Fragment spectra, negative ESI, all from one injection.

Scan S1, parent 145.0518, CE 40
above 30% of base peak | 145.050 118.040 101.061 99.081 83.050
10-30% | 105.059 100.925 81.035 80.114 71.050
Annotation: Composition C6H9O4-; not identified further. tR 1251 s.
Assigned peaks: m/z 71.050 C4H7O- loss of C2H2O3; m/z 81.035 C5H5O- loss of CH2O2 + H2O; m/z 83.050 C5H7O- loss of CH2O3; m/z 101.061 C5H9O2- loss of CO2; m/z 145.050 C6H9O4- (precursor)

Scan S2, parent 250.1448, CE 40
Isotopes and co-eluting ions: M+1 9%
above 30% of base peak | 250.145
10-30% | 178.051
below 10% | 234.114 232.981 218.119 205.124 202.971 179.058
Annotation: Likely formula C14H21NO3 ([M-H]-, ion C14H20NO3-). tR 1245 s.
Assigned peaks: m/z 178.051 C9H8NO3- loss of C5H12; m/z 179.058 C9H9NO3-•; m/z 205.124 C13H17O2- loss of CH3NO; m/z 218.119 C13H16NO2- loss of CH4O; m/z 234.114 C13H16NO3- loss of CH4; m/z 250.145 C14H20NO3- (precursor)

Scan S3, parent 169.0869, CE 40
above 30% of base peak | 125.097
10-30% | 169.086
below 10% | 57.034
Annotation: Likely formula C9H14O3 ([M-H]-, ion C9H13O3-). tR 1242 s.
Chance of each structure for C9H14O3 [M-H]-: 2,3,5-trimethyl-4-oxocyclopentane-1-carboxylic acid, CC1C(=O)C(C)C(C(=O)O)C1C: 0.10; 1,3,3-trimethyl-2-oxabicyclo[2.1.1]hexane-4-carboxylic acid, CC12CC(C(=O)O)(C1)C(C)(C)O2: 0.07; 5-hydroxy-5-pentylfuran-2-one, CCCCCC1(O)C=CC(=O)O1: 0.05; 4-acetylcyclohexane-1-carboxylic acid, CC(=O)C1CCC(C(=O)O)CC1: 0.04; something else: 0.74
Assigned peaks: m/z 57.034 C3H5O-; m/z 125.097 C8H13O- loss of CO2; m/z 169.086 C9H13O3- (precursor)

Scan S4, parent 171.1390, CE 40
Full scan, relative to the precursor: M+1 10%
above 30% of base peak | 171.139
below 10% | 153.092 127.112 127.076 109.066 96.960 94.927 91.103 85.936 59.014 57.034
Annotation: Likely formula C10H20O2 ([M-H]-, ion C10H19O2-). tR 1242 s.
Assigned peaks: m/z 57.034 C3H5O-; m/z 59.014 C2H3O2-; m/z 109.066 C7H9O- loss of C3H10O; m/z 127.076 C7H11O2- loss of C3H8; m/z 127.112 C8H15O- loss of C2H4O; m/z 171.139 C10H19O2- (precursor)

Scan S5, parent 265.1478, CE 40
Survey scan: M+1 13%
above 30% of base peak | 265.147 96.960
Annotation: Likely formula C12H26O4S ([M-H]-, ion C12H25O4S-). tR 1252 s.
Chance of each structure for C12H26O4S [M-H]-: Dodecyl sulfate, CCCCCCCCCCCCOS(=O)(=O)O: 0.30; dodecan-5-yl hydrogen sulfate, CCCCCCCC(CCCC)OS(=O)(=O)O: 0.05; dodecan-6-yl hydrogen sulfate, CCCCCCC(CCCCC)OS(=O)(=O)O: 0.04; 7-methylundecyl hydrogen sulfate, CCCCC(C)CCCCCCOS(=O)(=O)O: 0.04; 2-methylundecyl hydrogen sulfate, CCCCCCCCCC(C)COS(=O)(=O)O: 0.04; something else: 0.53
Assigned peaks: m/z 96.960 HO4S-; m/z 265.147 C12H25O4S- (precursor)

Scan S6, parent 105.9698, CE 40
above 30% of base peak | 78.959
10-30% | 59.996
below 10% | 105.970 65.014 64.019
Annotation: Composition CHNO3P-; not identified further. This ion alone may not settle the call. tR 1246 s.
Assigned peaks: m/z 78.959 O3P- loss of HCN; m/z 105.970 CHNO3P- (precursor)

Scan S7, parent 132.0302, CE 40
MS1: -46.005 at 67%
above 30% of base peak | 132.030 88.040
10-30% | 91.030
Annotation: Composition C4H6NO4-; not identified further. Class: Carboxylic acids and derivatives. tR 1246 s.
Assigned peaks: m/z 88.040 C3H6NO2- loss of CO2; m/z 132.030 C4H6NO4- (precursor)

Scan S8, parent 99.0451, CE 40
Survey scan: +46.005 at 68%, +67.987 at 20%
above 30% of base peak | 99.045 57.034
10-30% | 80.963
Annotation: Likely formula C5H8O2 ([M-H]-, ion C5H7O2-). tR 1238 s.
Chance of each structure for C5H8O2 [M-H]-: penta-1,4-diene-2,4-diol, C=C(O)CC(=C)O: 0.30; something else: 0.70
Assigned peaks: m/z 57.034 C3H5O- loss of C2H2O; m/z 99.045 C5H7O2- (precursor)

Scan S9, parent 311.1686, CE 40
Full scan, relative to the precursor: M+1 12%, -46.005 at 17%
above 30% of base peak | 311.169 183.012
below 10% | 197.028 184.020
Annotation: Composition C17H27O3S-; not identified further. tR 1241 s.
Assigned peaks: m/z 183.012 C8H7O3S-; m/z 184.020 C8H8O3S-•; m/z 197.028 C9H9O3S-; m/z 311.169 C17H27O3S- (precursor)

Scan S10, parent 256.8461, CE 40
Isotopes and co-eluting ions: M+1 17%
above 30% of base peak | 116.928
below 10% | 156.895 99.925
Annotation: No confident match or formula. tR 1239 s.

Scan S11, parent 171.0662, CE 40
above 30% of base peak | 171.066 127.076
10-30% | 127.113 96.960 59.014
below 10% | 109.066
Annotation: Composition C8H11O4-; not identified further. tR 1241 s.
Assigned peaks: m/z 59.014 C2H3O2-; m/z 109.066 C7H9O- loss of CH2O3; m/z 127.076 C7H11O2- loss of CO2; m/z 171.066 C8H11O4- (precursor)

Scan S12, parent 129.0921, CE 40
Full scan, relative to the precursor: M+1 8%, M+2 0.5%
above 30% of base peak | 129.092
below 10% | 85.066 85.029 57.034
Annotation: Likely formula C7H14O2 ([M-H]-, ion C7H13O2-). tR 1249 s.
Assigned peaks: m/z 57.034 C3H5O- loss of C4H8O; m/z 85.029 C4H5O2- loss of C3H8; m/z 85.066 C5H9O- loss of C2H4O; m/z 129.092 C7H13O2- (precursor)

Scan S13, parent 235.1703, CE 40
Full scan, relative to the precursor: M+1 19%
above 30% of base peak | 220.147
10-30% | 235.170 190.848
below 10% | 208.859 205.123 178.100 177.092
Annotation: Likely formula C15H24O2 ([M-H]-, ion C15H23O2-). tR 1246 s.
Chance of each structure for C15H24O2 [M-H]-: 2,6-di-tert-butyl-4-methoxyphenol, COc1cc(C(C)(C)C)c(O)c(C(C)(C)C)c1: 0.31; 2,5-Di-tert-butyl-4-methoxyphenol, COc1cc(C(C)(C)C)c(O)cc1C(C)(C)C: 0.16; something else: 0.53
Assigned peaks: m/z 177.092 C11H13O2- loss of C4H10; m/z 205.123 C13H17O2- loss of C2H6; m/z 220.147 C14H20O2-•; m/z 235.170 C15H23O2- (precursor)

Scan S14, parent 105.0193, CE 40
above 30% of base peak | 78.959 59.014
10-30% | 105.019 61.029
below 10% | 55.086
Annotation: Composition C3H5O4-; not identified further. tR 1248 s.
Assigned peaks: m/z 59.014 C2H3O2- loss of CH2O2; m/z 61.029 C2H5O2- loss of CO2; m/z 105.019 C3H5O4- (precursor)

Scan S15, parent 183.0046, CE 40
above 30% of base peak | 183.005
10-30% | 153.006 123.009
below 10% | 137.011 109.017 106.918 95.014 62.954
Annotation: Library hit: 2,4-Dinitrophenol; C6H4N2O5; [M-H]-; O=[N+]([O-])c1ccc(O)c([N+](=O)[O-])c1. No standard was run, so an isomer is possible. tR 1244 s.
Assigned peaks: m/z 95.014 C5H3O2- loss of CN2O3; m/z 109.017 C5H3NO2-•; m/z 183.005 C6H3N2O5- (precursor)

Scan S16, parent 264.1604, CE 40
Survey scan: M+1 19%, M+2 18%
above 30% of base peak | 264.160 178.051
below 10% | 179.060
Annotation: Likely formula C15H23NO3 ([M-H]-, ion C15H22NO3-). tR 1250 s.
Assigned peaks: m/z 178.051 C9H8NO3- loss of C6H14; m/z 179.060 C9H9NO3-•; m/z 264.160 C15H22NO3- (precursor)

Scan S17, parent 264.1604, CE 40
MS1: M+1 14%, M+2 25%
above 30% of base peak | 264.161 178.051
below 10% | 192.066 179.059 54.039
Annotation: Likely formula C15H23NO3 ([M-H]-, ion C15H22NO3-). tR 1239 s.
Assigned peaks: m/z 178.051 C9H8NO3- loss of C6H14; m/z 192.066 C10H10NO3- loss of C5H12; m/z 264.161 C15H22NO3- (precursor)

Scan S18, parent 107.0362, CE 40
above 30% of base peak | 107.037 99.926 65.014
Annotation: Likely formula C4H4N4 ([M-H]-, ion C4H3N4-). tR 1251 s.
Assigned peaks: m/z 65.014 C3HN2- loss of CH2N2; m/z 107.037 C4H3N4- (precursor)

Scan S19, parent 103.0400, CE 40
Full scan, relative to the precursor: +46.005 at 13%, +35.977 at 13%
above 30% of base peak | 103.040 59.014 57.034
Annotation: Composition C4H7O3-; not identified further. tR 1240 s.
Assigned peaks: m/z 57.034 C3H5O- loss of CH2O2; m/z 59.014 C2H3O2- loss of C2H4O; m/z 103.040 C4H7O3- (precursor)

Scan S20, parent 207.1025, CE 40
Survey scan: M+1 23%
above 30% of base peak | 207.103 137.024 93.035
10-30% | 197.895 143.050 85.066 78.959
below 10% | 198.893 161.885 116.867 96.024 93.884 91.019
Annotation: Likely formula C12H16O3 ([M-H]-, ion C12H15O3-). tR 1249 s.
Chance of each structure for C12H16O3 [M-H]-: Isoamyl salicylate, CC(C)CCOC(=O)c1ccccc1O: 0.35; Amyl salicylate, CCCCCOC(=O)c1ccccc1O: 0.21; 2-methylbutyl 2-hydroxybenzoate, CCC(C)COC(=O)c1ccccc1O: 0.04; something else: 0.40
Assigned peaks: m/z 85.066 C5H9O-; m/z 93.035 C6H5O-; m/z 137.024 C7H5O3- loss of C5H10; m/z 143.050 C10H7O- loss of C2H8O2; m/z 207.103 C12H15O3- (precursor)

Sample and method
Acquired on: Thermo Q Exactive HF-X Orbitrap
Sample metadata: method: data-dependent MS/MS, negative mode; run type: pooled QC; chromatography: HILIC; SeQuant ZIC- pHILIC (150 x 2.1mm,5um); material: Brain
Study: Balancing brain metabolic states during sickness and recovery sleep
